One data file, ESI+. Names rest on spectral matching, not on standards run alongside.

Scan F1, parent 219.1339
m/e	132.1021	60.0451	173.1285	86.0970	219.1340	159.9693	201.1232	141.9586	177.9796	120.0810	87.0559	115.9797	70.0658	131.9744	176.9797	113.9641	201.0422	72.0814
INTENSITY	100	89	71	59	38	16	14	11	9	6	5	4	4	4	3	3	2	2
assignment	C6H14NO2+	C2H6NO+	C8H17N2O2+	C5H12N+	C9H19N2O4+ precursor	-	C9H17N2O3+	-	-	-	C3H7N2O+	-	C4H8N+	-	-	-	-	C4H10N+
ID: C9H18N2O4, seen as [M+H]+. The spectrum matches Serylleucine, CC(C)CC(NC(=O)C(N)CO)C(=O)O (MSI level 2). Regioisomers cannot be ruled out by MS2. Belongs to Organic acids and derivatives / Carboxylic acids and derivatives. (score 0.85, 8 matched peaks). Eluted at 4.2 min.

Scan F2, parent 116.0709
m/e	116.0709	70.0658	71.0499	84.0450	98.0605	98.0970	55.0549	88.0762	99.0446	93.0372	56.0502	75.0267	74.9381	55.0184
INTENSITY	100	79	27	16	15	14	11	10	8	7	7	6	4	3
assignment	C5H10NO2+ precursor	C4H8N+	C4H7O+	C4H6NO+	C5H8NO+	-	C4H7+	C4H10NO+	C5H7O2+	-	C3H6N+	-	-	-
ID: Ion formula C5H10NO2+; adduct and structure open. Eluted at 4.2 min.

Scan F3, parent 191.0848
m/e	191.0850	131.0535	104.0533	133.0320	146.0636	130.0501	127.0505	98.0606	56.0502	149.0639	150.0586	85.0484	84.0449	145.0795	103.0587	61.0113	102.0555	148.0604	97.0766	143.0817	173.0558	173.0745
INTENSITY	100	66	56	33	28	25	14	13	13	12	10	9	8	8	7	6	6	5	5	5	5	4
assignment	C7H15N2O2S+ precursor	C6H11OS+	C4H10NS+	C5H9O2S+	C6H12NOS+	-	C5H7N2O2+	C5H8NO+	C3H6N+	C6H13O2S+	C5H12NO2S+	-	C4H6NO+	C6H13N2S+	C5H11S+	C2H5S+	C4H8NO2+	-	C5H9N2+	C6H11N2O2+	-	C7H13N2OS+
ID: C7H15N2O2S+; most likely C7H14N2O2S as [M+H]+. No structure assigned. Class: Carboxylic acids and derivatives. Eluted at 4.2 min.
Candidates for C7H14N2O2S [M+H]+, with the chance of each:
2-(1-aminoethylideneamino)-4-methylsulfanylbutanoic acid, CSCCC(N=C(C)N)C(=O)O (0.20)
other (0.80)

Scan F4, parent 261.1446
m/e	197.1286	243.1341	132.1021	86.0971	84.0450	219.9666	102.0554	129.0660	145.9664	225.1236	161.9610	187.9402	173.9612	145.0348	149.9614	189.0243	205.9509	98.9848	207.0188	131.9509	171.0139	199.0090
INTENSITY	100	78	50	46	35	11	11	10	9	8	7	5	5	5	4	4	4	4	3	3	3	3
assignment	C10H17N2O2+	C11H19N2O4+	C6H14NO2+	C5H12N+	C4H6NO+	-	C4H8NO2+	C5H9N2O2+	-	C11H17N2O3+	-	-	-	-	-	-	-	-	-	-	-	-
ID: C11H21N2O5+; most likely C11H20N2O5 as [M+H]+. No structure assigned. Class: Carboxylic acids and derivatives. Eluted at 4.2 min.
Candidates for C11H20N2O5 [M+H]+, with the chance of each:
Glu-Leu, CC(C)CC(NC(=O)C(N)CCC(=O)O)C(=O)O (0.50)
glutamylisoleucine, CCC(C)C(NC(=O)C(N)CCC(=O)O)C(=O)O (0.06)
other (0.44)

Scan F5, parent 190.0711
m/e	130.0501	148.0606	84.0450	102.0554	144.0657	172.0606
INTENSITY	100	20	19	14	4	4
assignment	C5H8NO3+ from *CC(N=C(C)O)C(=O)O	C5H10NO4+	C4H6NO+	C4H8NO2+	C6H10NO3+	C7H10NO4+
ID: C7H11NO5, seen as [M+H]+. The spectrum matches N-acetyl-dl-glutamic acid, C(CCC(=O)O)(N=C(C)O)C(=O)O (MSI level 2). Class: Organic acids and derivatives > Carboxylic acids and derivatives. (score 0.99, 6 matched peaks). Eluted at 4.2 min.

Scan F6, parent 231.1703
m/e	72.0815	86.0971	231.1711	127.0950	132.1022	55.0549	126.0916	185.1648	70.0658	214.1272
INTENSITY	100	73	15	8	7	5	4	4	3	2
assignment	C4H10N+	C5H12N+	C11H23N2O3+ precursor	-	C6H14NO2+	C4H7+	-	C10H21N2O+	C4H8N+	-
ID: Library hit: ValylIsoleucine; C11H22N2O3; [M+H]+; CCC(C)C(NC(=O)C(N)C(C)C)C(=O)O. Regioisomers cannot be ruled out by MS2. (Organic acids and derivatives > Carboxylic acids and derivatives). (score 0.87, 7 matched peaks). Eluted at 4.2 min.

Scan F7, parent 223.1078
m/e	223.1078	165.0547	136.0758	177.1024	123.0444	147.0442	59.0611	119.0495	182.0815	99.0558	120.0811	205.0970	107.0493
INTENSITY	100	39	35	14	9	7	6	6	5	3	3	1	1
assignment	C11H15N2O3+ precursor	C9H9O3+	C8H10NO+	C10H13N2O+	C7H7O2+	C9H7O2+	C2H7N2+	C8H7O+	C9H12NO3+	C4H7N2O+	C8H10N+	-	-
ID: C11H15N2O3+; most likely C11H14N2O3 as [M+H]+. No structure assigned. Class: Carboxylic acids and derivatives. Eluted at 4.2 min.
Candidates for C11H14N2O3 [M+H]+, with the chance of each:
CC(=N)NC(Cc1ccc(O)cc1)C(=O)O (in silico) (0.11)
other (0.89)

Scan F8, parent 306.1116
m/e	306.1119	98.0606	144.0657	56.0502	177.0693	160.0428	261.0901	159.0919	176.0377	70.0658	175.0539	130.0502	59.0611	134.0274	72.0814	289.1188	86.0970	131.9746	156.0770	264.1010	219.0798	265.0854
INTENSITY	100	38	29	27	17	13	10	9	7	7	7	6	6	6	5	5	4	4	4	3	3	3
assignment	C11H20N3O5S+ precursor	C5H8NO+	C6H10NO3+	C3H6N+	C6H13N2O2S+	C6H10NO2S+	C10H17N2O4S+	C10H11N2+	C6H10NO3S+	C4H8N+	C6H11N2O2S+	C5H8NO3+	C2H7N2+	C4H8NO2S+	C4H10N+	-	C5H12N+	C3H2NO3S+	C6H10N3O2+	-	C8H15N2O3S+	C9H17N2O5S+
ID: C11H20N3O5S+; most likely C11H19N3O5S as [M+H]+. No structure assigned. Class: Carboxylic acids and derivatives. Eluted at 4.2 min.

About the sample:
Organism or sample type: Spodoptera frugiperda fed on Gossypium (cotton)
Acquired on: Q Exactive
Preparation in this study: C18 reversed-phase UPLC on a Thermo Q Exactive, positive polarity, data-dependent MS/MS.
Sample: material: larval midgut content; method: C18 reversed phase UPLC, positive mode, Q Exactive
Study: Massive Cotton pos gutcontent faeces
Repository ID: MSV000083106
